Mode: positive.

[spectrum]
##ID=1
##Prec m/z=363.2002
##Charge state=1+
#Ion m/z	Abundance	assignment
115.0760	2
163.0732	100	C6H7N6+
165.0889	6	C6H9N6+ (C7H18O6 lost)
177.0889	28	C7H9N6+ (C6H18O6 lost)
195.0996	11	C7H11N6O+ (C6H16O5 lost)
207.0996	24
209.1151	5	C7H17N2O5+ (C6H10N4O lost)
225.1101	36	C7H17N2O6+ (C6H10N4 lost)
239.1258	15	C8H19N2O6+ (C5H8N4 lost)
241.1415	2
255.1210	3
269.1365	4
271.1520	4
301.1625	3
C13H27N6O6+; most likely C13H26N6O6 as [M+H]+. No structure assigned. RT = 4.1 min.
Chance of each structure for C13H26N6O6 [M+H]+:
- 0.47 COCN(CO)c1nc(N(CO)COC)nc(N(COC)COC)n1
- 0.21 COCN(COC)c1nc(N(CO)CO)nc(N(COC)COC)n1
- 0.03 COCN(CO)c1nc(N(COC)COC)nc(N(CO)C(C)O)n1
- 0.29 not listed

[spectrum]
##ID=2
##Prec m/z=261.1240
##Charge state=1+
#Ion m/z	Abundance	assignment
89.0428	4
91.0551	3
98.0609	19	C5H8NO+ (C9H9NO2 lost)
105.0706	4
107.0499	24	C7H7O+ (C7H10N2O2 lost)
113.0716	4	C5H9N2O+ (C9H8O2 lost)
116.0349	2
119.0499	3	C8H7O+ (C6H10N2O2 lost)
136.0763	100	C8H10NO+ (C6H7NO2 lost)
147.0446	5	C9H7O2+ (C5H10N2O lost)
154.0742	6
155.0820	16	C7H11N2O2+ (C7H6O lost)
172.1128	6
188.1075	3	C12H14NO+ (C2H3NO2 lost)
217.1706	2
233.1293	10	C13H17N2O2+ (CO lost)
261.1233	83	C14H17N2O3+ (precursor)
[M+H]+ of C14H16N2O3. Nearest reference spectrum cyclo(tyrosyl-prolyl), O=C1C(Cc2ccc(O)cc2)N=C(O)C2CCCN12; the fit is partial, so an isomer is as likely. RT = 4.1 min

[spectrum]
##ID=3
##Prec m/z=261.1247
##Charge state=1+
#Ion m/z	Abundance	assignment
91.0550	3
98.0609	19	C5H8NO+ (C9H9NO2 lost)
107.0499	25	C7H7O+ hydroxybenzyl
113.0716	3	C5H9N2O+ (C9H8O2 lost)
119.0499	3	C8H7O+ (C6H10N2O2 lost)
136.0762	100	C8H10NO+ tyrosine immonium
144.0451	2
147.0446	5	C9H7O2+ (C5H10N2O lost)
154.0743	6
155.0820	16	C7H11N2O2+ from *C1N=C(O)C2CCCN2C1=O
188.1077	3	C12H14NO+ (C2H3NO2 lost)
233.1292	10	C13H17N2O2+ (CO lost)
261.1244	96	C14H17N2O3+ (precursor)
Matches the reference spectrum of cyclo(tyrosyl-prolyl). Formula C14H16N2O3, ion [M+H]+, structure O=C1C(Cc2ccc(O)cc2)N=C(O)C2CCCN12. RT = 3.8 min

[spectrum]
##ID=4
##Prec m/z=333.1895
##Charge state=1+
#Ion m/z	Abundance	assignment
163.0732	100	C6H7N6+ (C6H18O5 lost)
165.0888	6	C6H9N6+ (C6H16O5 lost)
177.0889	9	C7H9N6+ (C5H16O5 lost)
195.0995	14
207.0995	5	C7H15N2O5+ (C5H10N4 lost)
209.1151	2
225.1101	34
239.1257	13	C9H15N6O2+ (C3H10O3 lost)
C12H25N6O5+; most likely C12H24N6O5 as [M+H]+. No structure assigned. RT = 3.9 min.
Chance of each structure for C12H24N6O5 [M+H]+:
- 0.47 COCN(COC)c1nc(NCO)nc(N(COC)COC)n1
- 0.30 COCNc1nc(N(CO)COC)nc(N(COC)COC)n1
- 0.23 not listed

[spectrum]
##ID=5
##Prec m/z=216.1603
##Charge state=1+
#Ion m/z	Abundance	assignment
81.0707	5	C6H9+ (C5H13NO3 lost)
93.0706	5	C7H9+ (C4H13NO3 lost)
95.0863	5	C7H11+ (C4H11NO3 lost)
97.0655	18	C6H9O+ (C5H13NO2 lost)
99.0448	4	C5H7O2+ (C6H15NO lost)
107.0862	8	C8H11+ (C3H11NO3 lost)
121.1018	9	C9H13+ (C2H9NO3 lost)
123.0810	20	C8H11O+ (C3H11NO2 lost)
135.1173	28	C10H15+ (CH7NO3 lost)
141.0914	100	C8H13O2+ (C3H9NO lost)
152.1438	18	C10H18N+ (CH2O2 + H2O lost)
153.1278	14	C10H17O+ (CH5NO2 lost)
163.1122	14	C11H15O+ (2 H2O + NH3 lost)
170.1544	7	C10H20NO+ (CH2O2 lost)
180.1388	5	C11H18NO+ (2 H2O lost)
181.1228	34	C11H17O2+ (H2O + NH3 lost)
198.1494	66	C11H20NO2+ (H2O lost)
199.1334	11	C11H19O3+ (NH3 lost)
C11H22NO3+; most likely C11H21NO3 as [M+H]+. No structure assigned. RT = 4.1 min.
Chance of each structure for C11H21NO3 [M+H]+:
- 0.19 11-amino-11-oxoundecanoic acid, NC(=O)CCCCCCCCCC(=O)O (in silico)
- 0.03 11-amino-2-oxoundecanoic acid, NCCCCCCCCCC(=O)C(=O)O
- 0.78 not listed

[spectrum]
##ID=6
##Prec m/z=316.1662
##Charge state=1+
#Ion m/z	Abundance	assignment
86.0973	13	C5H12N+
126.0378	4
127.1236	6	C7H15N2+ (C10H7NO3 lost)
130.0657	23	C9H8N+ (C8H14N2O3 lost)
134.0606	9	C8H8NO+ (C9H14N2O2 lost)
146.0606	17	C9H8NO+ (C8H14N2O2 lost)
155.1185	20	C8H15N2O+ (C9H7NO2 lost)
157.0766	34	C10H9N2+ (C7H13NO3 lost)
158.0606	18	C10H8NO+ (C7H14N2O2 lost)
171.1134	35	C8H15N2O2+ (C9H7NO lost)
175.0873	32	C10H11N2O+ (C7H11NO2 lost)
183.1135	14	C9H15N2O2+ (C8H7NO lost)
185.0717	8	C11H9N2O+ (C6H13NO2 lost)
240.1061	11
243.1500	16	C15H19N2O+ (C2H3NO2 lost)
270.1609	33	C16H20N3O+ (CH2O2 lost)
298.1559	100	C17H20N3O2+ (H2O lost)
316.1666	30	C17H22N3O3+ (precursor)
C17H21N3O3, [M+H]+, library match (level 2). SMILES CC(C)CC1NC(=O)C2CC3(O)c4ccccc4NC3N2C1=O A positional isomer or stereoisomer could give the same spectrum. RT = 3.9 min

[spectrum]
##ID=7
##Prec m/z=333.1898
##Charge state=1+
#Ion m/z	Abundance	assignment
163.0732	100	C6H7N6+ (C6H18O5 lost)
165.0889	5	C6H9N6+ (C6H16O5 lost)
177.0890	10	C7H9N6+ (C5H16O5 lost)
195.0997	13
207.0996	5
209.1152	2
225.1102	33
239.1259	14	C9H15N6O2+ (C3H10O3 lost)
C12H25N6O5+; most likely C12H24N6O5 as [M+H]+. No structure assigned. RT = 4.0 min.
Chance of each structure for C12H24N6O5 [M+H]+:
- 0.47 COCN(COC)c1nc(NCO)nc(N(COC)COC)n1
- 0.30 COCNc1nc(N(CO)COC)nc(N(COC)COC)n1
- 0.23 not listed

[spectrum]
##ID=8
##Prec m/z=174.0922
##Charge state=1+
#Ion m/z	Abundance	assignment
91.0550	1	C7H7+ (C4H5NO lost)
96.0451	1	C5H6NO+ (C6H6 lost)
115.0547	1	C9H7+ (C2H5NO lost)
118.0658	2	C8H8N+ (C3H4O lost)
128.0626	1
129.0704	17	C10H9+ (CH3NO lost)
131.0736	4
131.0860	10	C10H11+ (HNCO lost)
132.0813	8	C9H10N+ (C2H2O lost)
146.0968	3	C10H12N+ (CO lost)
156.0812	2	C11H10N+ (H2O lost)
157.0653	3	C11H9O+ (NH3 lost)
159.0682	2	C10H9NO+•
174.0919	100	C11H12NO+ (precursor)
The ion is C11H12NO+. RT = 4.3 min

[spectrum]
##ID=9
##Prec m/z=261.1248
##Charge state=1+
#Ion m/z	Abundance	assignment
86.0973	9
91.0551	3
98.0609	19	C5H8NO+ (C9H9NO2 lost)
107.0499	25	C7H7O+ (C7H10N2O2 lost)
113.0717	3	C5H9N2O+ (C9H8O2 lost)
119.0499	4	C8H7O+ (C6H10N2O2 lost)
120.0815	14
136.0763	100	C8H10NO+ (C6H7NO2 lost)
147.0446	6	C9H7O2+ (C5H10N2O lost)
154.0742	6
155.0821	16	C7H11N2O2+ (C7H6O lost)
188.1078	3	C12H14NO+ (C2H3NO2 lost)
188.1441	3
233.1294	10	C13H17N2O2+ (CO lost)
233.1644	2
261.1246	96	C14H17N2O3+ (precursor)
C14H16N2O3, [M+H]+: cyclo(tyrosyl-prolyl) or an isomer (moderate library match). O=C1C(Cc2ccc(O)cc2)N=C(O)C2CCCN12. RT = 4.0 min

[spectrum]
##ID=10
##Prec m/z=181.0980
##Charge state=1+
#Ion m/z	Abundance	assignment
93.0708	3	C7H9+ (C2H4N2O2 lost)
95.0864	3	C7H11+ (C2H2N2O2 lost)
107.0863	3	C8H11+ (CH2N2O2 lost)
111.0924	3	C6H11N2+ (C3H2O2 lost)
121.1019	9
123.0811	60	C8H11O+ (CH2N2O lost)
123.1171	2
125.0716	13	C6H9N2O+ (C3H4O lost)
139.0509	3	C6H7N2O2+ (C3H6 lost)
139.0760	2
139.0872	3	C7H11N2O+ (C2H2O lost)
152.0951	3
153.1028	6	C8H13N2O+ (CO lost)
153.1390	4
163.1121	2
163.1239	4
166.1106	3
181.0982	100	C9H13N2O2+ (precursor)
The ion is C9H13N2O2+. RT = 4.3 min

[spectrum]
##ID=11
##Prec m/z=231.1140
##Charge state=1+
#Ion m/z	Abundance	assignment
86.0610	48	C4H8NO+ (C9H7NO lost)
99.0813	10	C6H11O+ (C7H4N2O lost)
100.0846	8
105.0707	5	C8H9+ (C5H6N2O2 lost)
114.0557	100	C5H8NO2+ (C8H7N lost)
118.0658	41	C8H8N+ (C5H7NO2 lost)
125.0715	2
130.0658	32	C9H8N+ (C4H7NO2 lost)
157.0767	35	C10H9N2+ (C3H6O2 lost)
158.0607	33	C10H8NO+ (C3H7NO lost)
175.0874	76	C10H11N2O+ (C3H4O lost)
181.0978	20	C9H13N2O2+ (C4H2 lost)
183.1005	4
185.1080	8	C12H13N2+ (CH2O2 lost)
203.0280	4
213.1032	8	C13H13N2O+ (H2O lost)
216.0901	6
231.1138	41	C13H15N2O2+ (precursor)
The ion is C13H15N2O2+. Class: Indoles and derivatives. RT = 3.9 min

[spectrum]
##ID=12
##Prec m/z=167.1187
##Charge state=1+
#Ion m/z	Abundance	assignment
83.0612	12	C4H7N2+ (C5H8O lost)
84.9605	1
95.0611	1	C5H7N2+ (C4H8O lost)
109.0766	1	C6H9N2+ (C3H6O lost)
111.0559	3	C5H7N2O+ (C4H8 lost)
121.0767	1	C7H9N2+ (C2H6O lost)
125.0714	5	C6H9N2O+ (C3H6 lost)
133.0765	1	C8H9N2+ (CH6O lost)
134.0844	1
137.0714	3	C7H9N2O+ (C2H6 lost)
138.0792	14	C7H10N2O+•
139.0870	5	C7H11N2O+ (C2H4 lost)
139.1233	1	C8H15N2+ (CO lost)
149.1078	11	C9H13N2+ (H2O lost)
150.0918	1	C9H12NO+ (NH3 lost)
151.0869	1	C8H11N2O+ (CH4 lost)
152.0949	1
167.1184	100	C9H15N2O+ (precursor)
C9H15N2O+; most likely C9H14N2O as [M+H]+. No structure assigned. RT = 3.8 min.
Chance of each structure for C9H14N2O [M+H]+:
- 0.25 CCC(C)c1nccnc1OC
- 0.03 CCC(C)c1cnc(C)c(O)n1 (in silico)
- 0.03 CCC(C)c1ncc(C)[nH]c1=O (in silico)
- 0.69 not listed

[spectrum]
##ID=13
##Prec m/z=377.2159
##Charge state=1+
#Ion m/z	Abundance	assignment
163.0733	39	C6H7N6+
177.0890	100	C7H9N6+
207.0997	77	C8H11N6O+ (C6H18O5 lost)
239.1259	11	C8H19N2O6+ (C6H10N4 lost)
253.1415	5	C9H21N2O6+ (C5H8N4 lost)
269.1365	14
283.1523	20	C11H19N6O3+ (C3H10O3 lost)
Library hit: COCN(CO)c1nc(N(COC)COC)nc(N(COC)COC)n1; C14H28N6O6; [M+H]+. RT = 4.2 min

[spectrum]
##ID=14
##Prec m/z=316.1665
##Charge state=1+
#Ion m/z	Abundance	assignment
86.0974	15	C5H12N+
130.0658	19	C9H8N+ (C8H14N2O3 lost)
134.0607	9	C8H8NO+ (C9H14N2O2 lost)
146.0607	15	C9H8NO+ (C8H14N2O2 lost)
155.1185	15	C8H15N2O+ (C9H7NO2 lost)
157.0767	31	C10H9N2+ (C7H13NO3 lost)
158.0607	18	C10H8NO+ (C7H14N2O2 lost)
167.0532	23
171.1136	29	C8H15N2O2+ (C9H7NO lost)
175.0874	40	C10H11N2O+ (C7H11NO2 lost)
183.1139	13	C9H15N2O2+ (C8H7NO lost)
184.1340	22
243.1502	23	C15H19N2O+ (C2H3NO2 lost)
255.2158	31
270.1610	36	C16H20N3O+ (CH2O2 lost)
288.1718	9	C16H22N3O2+ (CO lost)
298.1561	100	C17H20N3O2+ (H2O lost)
316.1679	51	C17H22N3O3+ (precursor)
Level 3: C17H21N3O3 | [M+H]+ | CC(C)CC1NC(=O)C2CC3(O)c4ccccc4NC3N2C1=O or isomer. RT = 4.0 min

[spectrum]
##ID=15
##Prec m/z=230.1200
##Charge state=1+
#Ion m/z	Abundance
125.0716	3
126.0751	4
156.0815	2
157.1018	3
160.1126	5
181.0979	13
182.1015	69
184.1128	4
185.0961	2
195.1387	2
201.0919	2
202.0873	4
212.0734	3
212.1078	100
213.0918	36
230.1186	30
Unknown. RT = 4.2 min

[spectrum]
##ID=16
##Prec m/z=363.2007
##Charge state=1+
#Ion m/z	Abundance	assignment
163.0732	100	C6H7N6+
165.0889	6	C6H9N6+ (C7H18O6 lost)
177.0889	30	C7H9N6+ (C6H18O6 lost)
195.0996	12	C7H11N6O+ (C6H16O5 lost)
207.0996	25
209.1152	6
225.1102	39	C7H17N2O6+ (C6H10N4 lost)
239.1258	15	C8H19N2O6+ (C5H8N4 lost)
241.1415	2
269.1365	7	C10H17N6O3+ (C3H10O3 lost)
271.1520	4	C10H19N6O3+ (C3H8O3 lost)
301.1627	4	C11H21N6O4+ (C2H6O2 lost)
The ion is C13H27N6O6+. RT = 4.3 min

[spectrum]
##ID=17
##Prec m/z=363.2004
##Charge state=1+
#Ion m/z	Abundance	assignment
138.0919	7	C8H12NO+
139.0955	4
163.0733	100	C6H7N6+
165.0890	9	C6H9N6+ (C7H18O6 lost)
177.0890	20	C7H9N6+ (C6H18O6 lost)
195.0997	15	C7H11N6O+ (C6H16O5 lost)
207.0997	15
209.1153	6
225.1103	43
239.1259	12	C8H19N2O6+ (C5H8N4 lost)
241.1416	3
271.1522	5	C10H19N6O3+ (C3H8O3 lost)
301.1631	4	C11H21N6O4+ (C2H6O2 lost)
C13H27N6O6+; most likely C13H26N6O6 as [M+H]+. No structure assigned. RT = 3.9 min.
Chance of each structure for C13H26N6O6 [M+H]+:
- 0.47 COCN(CO)c1nc(N(CO)COC)nc(N(COC)COC)n1
- 0.21 COCN(COC)c1nc(N(CO)CO)nc(N(COC)COC)n1
- 0.03 COCN(CO)c1nc(N(COC)COC)nc(N(CO)C(C)O)n1
- 0.29 not listed

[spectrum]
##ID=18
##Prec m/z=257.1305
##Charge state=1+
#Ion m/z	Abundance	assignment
84.0815	20	C5H10N+ (C10H7NO2 lost)
112.0762	100	C6H10NO+ (C9H7NO lost)
140.0709	72	C7H10NO2+ (C8H7N lost)
257.1294	5	C15H17N2O2+ (precursor)
The ion is C15H17N2O2+. RT = 4.2 min

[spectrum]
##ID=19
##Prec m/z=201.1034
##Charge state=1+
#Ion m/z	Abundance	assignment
83.0613	5	C4H7N2+ (C8H6O lost)
86.0973	7
95.0612	27	C5H7N2+ (C7H6O lost)
95.0863	3
107.0864	2
109.1020	3
123.0560	86	C6H7N2O+ (C6H6 lost)
129.0703	2
142.1597	3
147.1173	2
160.0764	3
165.1282	4
173.1294	6
183.0932	2
184.0766	2
201.1031	100	C12H13N2O+ (precursor)
C12H13N2O+; most likely C12H12N2O as [M+H]+. No structure assigned. RT = 4.0 min.
Chance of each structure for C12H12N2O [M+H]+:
- 0.14 3-benzyl-5-methyl-1H-pyrazin-2-one, Cc1c[nH]c(=O)c(Cc2ccccc2)n1
- 0.06 Cc1cnc(Cc2ccccc2)c(=O)[nH]1 (in silico)
- 0.80 not listed

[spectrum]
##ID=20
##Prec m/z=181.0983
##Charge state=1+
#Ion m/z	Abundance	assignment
93.0707	5	C7H9+ (C2H4N2O2 lost)
95.0863	4	C7H11+ (C2H2N2O2 lost)
107.0862	8	C8H11+ (CH2N2O2 lost)
111.0560	3	C5H7N2O+ (C4H6O lost)
121.0655	2	C8H9O+ (CH4N2O lost)
121.1018	14
123.0448	4	C7H7O2+ (C2H6N2 lost)
123.0811	39	C8H11O+ (CH2N2O lost)
123.1173	3
125.0715	11	C6H9N2O+ (C3H4O lost)
135.1173	6
139.0507	3	C6H7N2O2+ (C3H6 lost)
139.1120	3
153.1027	6	C8H13N2O+ (CO lost)
153.1392	3
163.1121	7
163.1238	4
181.0978	100	C9H13N2O2+ (precursor)
The ion is C9H13N2O2+. RT = 4.2 min

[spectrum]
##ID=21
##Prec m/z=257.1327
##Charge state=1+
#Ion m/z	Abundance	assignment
84.0817	2
97.0656	3	C6H9O+ (C6H12N2OS lost)
98.0067	10	C4H4NS+ (C8H17NO2 lost)
111.0449	2
121.1019	3
123.0811	4	C8H11O+ (C4H10N2OS lost)
126.0378	35	C6H8NS+ (C6H13NO2 lost)
140.0711	6	C7H10NO2+ (C5H11NS lost)
143.0643	70	C6H11N2S+ (C6H10O2 lost)
163.0733	4
163.1122	2
169.0436	52	C7H9N2OS+ (C5H12O lost)
179.1427	2
197.0750	14	C9H13N2OS+ (C3H8O lost)
221.1116	3
221.1544	2
239.1220	35	C12H19N2OS+ (H2O lost)
257.1324	100	C12H21N2O2S+ (precursor)
C12H21N2O2S+; most likely C12H20N2O2S as [M+H]+. No structure assigned. RT = 4.2 min

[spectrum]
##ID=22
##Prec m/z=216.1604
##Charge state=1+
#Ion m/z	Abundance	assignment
79.0552	5	C6H7+ (C5H15NO3 lost)
81.0708	28	C6H9+ (C5H13NO3 lost)
82.0660	14	C5H8N+ (C6H14O3 lost)
85.0657	3
93.0707	5	C7H9+ (C4H13NO3 lost)
96.0816	5	C6H10N+ (C5H12O3 lost)
100.0765	100	C5H10NO+ (C6H12O2 lost)
105.0343	6	C7H5O+ (C4H17NO2 lost)
116.0713	8	C5H10NO2+ (C6H12O lost)
121.1018	8	C9H13+ (C2H9NO3 lost)
123.1175	6	C9H15+ (C2H7NO3 lost)
138.0556	3
138.1283	30	C9H16N+ (C2H6O3 lost)
139.0870	2
140.0908	2
142.1233	2
156.1389	52	C9H18NO+ (C2H4O2 lost)
216.1600	49	C11H22NO3+ (precursor)
The ion is C11H22NO3+. RT = 4.0 min

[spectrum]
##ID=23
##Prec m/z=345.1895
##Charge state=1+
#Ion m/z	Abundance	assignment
163.0733	49	C6H7N6+ (C7H18O5 lost)
177.0890	100	C7H9N6+ (C6H16O5 lost)
207.0997	46
239.1259	7	C9H15N6O2+ (C4H10O3 lost)
253.1415	3
269.1368	3
283.1524	2
The ion is C13H25N6O5+. Another ion of the same compound would help confirm this. RT = 4.2 min

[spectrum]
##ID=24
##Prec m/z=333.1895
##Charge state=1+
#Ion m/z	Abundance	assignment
163.0732	100	C6H7N6+ (C6H18O5 lost)
165.0888	6	C6H9N6+ (C6H16O5 lost)
177.0889	10	C7H9N6+ (C5H16O5 lost)
195.0996	13
207.0995	5	C7H15N2O5+ (C5H10N4 lost)
209.1151	2
225.1101	35
239.1257	12	C9H15N6O2+ (C3H10O3 lost)
271.1520	2
C12H25N6O5+; most likely C12H24N6O5 as [M+H]+. No structure assigned. RT = 3.8 min.
Chance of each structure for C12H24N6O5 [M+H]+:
- 0.47 COCN(COC)c1nc(NCO)nc(N(COC)COC)n1
- 0.30 COCNc1nc(N(CO)COC)nc(N(COC)COC)n1
- 0.23 not listed

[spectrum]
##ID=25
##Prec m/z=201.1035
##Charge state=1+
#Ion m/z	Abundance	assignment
86.0973	9
95.0612	14	C5H7N2+ (C7H6O lost)
95.0862	2
109.1019	2
123.0560	100	C6H7N2O+ (C6H6 lost)
159.0924	3
173.1292	7
201.1031	79	C12H13N2O+ (precursor)
C12H13N2O+; most likely C12H12N2O as [M+H]+. No structure assigned. RT = 3.9 min.
Chance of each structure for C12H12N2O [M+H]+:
- 0.19 3-benzyl-5-methyl-1H-pyrazin-2-one, Cc1c[nH]c(=O)c(Cc2ccccc2)n1
- 0.04 Cc1cnc(Cc2ccccc2)c(=O)[nH]1 (in silico)
- 0.77 not listed

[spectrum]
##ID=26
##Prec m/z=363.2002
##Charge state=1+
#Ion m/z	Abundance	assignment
163.0733	100	C6H7N6+
165.0890	81	C6H9N6+ (C7H18O6 lost)
177.0890	32	C7H9N6+ (C6H18O6 lost)
195.0997	87	C7H11N6O+ (C6H16O5 lost)
207.0997	29
209.1153	16
225.1102	10	C7H17N2O6+ (C6H10N4 lost)
239.1260	34
241.1415	8
255.1209	7
269.1365	8	C10H17N6O3+ (C3H10O3 lost)
271.1523	7	C10H19N6O3+ (C3H8O3 lost)
289.1631	3
301.1631	3
335.0743	2
C13H27N6O6+; most likely C13H26N6O6 as [M+H]+. No structure assigned. RT = 3.7 min.
Chance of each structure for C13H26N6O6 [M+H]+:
- 0.47 COCN(CO)c1nc(N(CO)COC)nc(N(COC)COC)n1
- 0.21 COCN(COC)c1nc(N(CO)CO)nc(N(COC)COC)n1
- 0.03 COCN(CO)c1nc(N(COC)COC)nc(N(CO)C(C)O)n1
- 0.29 not listed

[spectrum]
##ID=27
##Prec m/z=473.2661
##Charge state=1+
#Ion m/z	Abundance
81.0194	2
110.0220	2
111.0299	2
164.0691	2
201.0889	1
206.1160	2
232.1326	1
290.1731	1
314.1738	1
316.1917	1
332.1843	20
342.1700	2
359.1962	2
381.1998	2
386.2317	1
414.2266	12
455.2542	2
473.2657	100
No confident match or formula. RT = 4.2 min

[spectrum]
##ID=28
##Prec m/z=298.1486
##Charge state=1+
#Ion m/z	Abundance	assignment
84.0817	6	C5H10N+
99.0271	5	C5H7S+ (C10H17NO3 lost)
105.0707	4
124.0222	8	C6H6NS+ (C9H18O3 lost)
125.0426	40	C7H9S+ (C8H15NO3 lost)
126.0379	34	C6H8NS+ (C9H16O3 lost)
132.0814	4	C9H10N+ (C6H14O3S lost)
132.1024	9	C6H14NO2+ (C9H10OS lost)
133.0654	19	C9H9O+ (C6H15NO2S lost)
149.0425	7	C9H9S+ (C6H15NO3 lost)
167.0532	20	C9H11OS+ (C6H13NO2 lost)
184.0799	4	C9H14NOS+ (C6H10O2 lost)
225.1033	4
240.1061	100	C12H18NO2S+ (C3H6O lost)
253.0981	8
256.1375	19	C13H22NO2S+ (C2H2O lost)
264.1602	4
298.1490	5	C15H24NO3S+ (precursor)
The ion is C15H24NO3S+. Another ion of the same compound would help confirm this. RT = 3.8 min

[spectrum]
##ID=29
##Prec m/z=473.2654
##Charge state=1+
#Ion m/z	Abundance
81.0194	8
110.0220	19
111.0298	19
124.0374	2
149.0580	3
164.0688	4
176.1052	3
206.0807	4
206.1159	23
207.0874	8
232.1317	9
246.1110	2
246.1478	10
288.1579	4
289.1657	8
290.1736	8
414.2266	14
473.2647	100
Unassigned. RT = 3.9 min

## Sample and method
The study covers: Epicoccum, Bacillus
Mass spectrometer: Q Exactive
Study design: Crude extracts of fungal and bacterial strains isolated from citrus trees under high citrus greening (HLB) pressure were profiled by LC-MS. All strains inhibited Liberibacter crescens in vitro. The design has no replicated comparison groups.
Preparation in this study: Crude extracts of 1 L cultures grown for 1 week; analysed on a Q Exactive mass spectrometer.
Time: 1 week
Material: crude extract of culture
Dataset: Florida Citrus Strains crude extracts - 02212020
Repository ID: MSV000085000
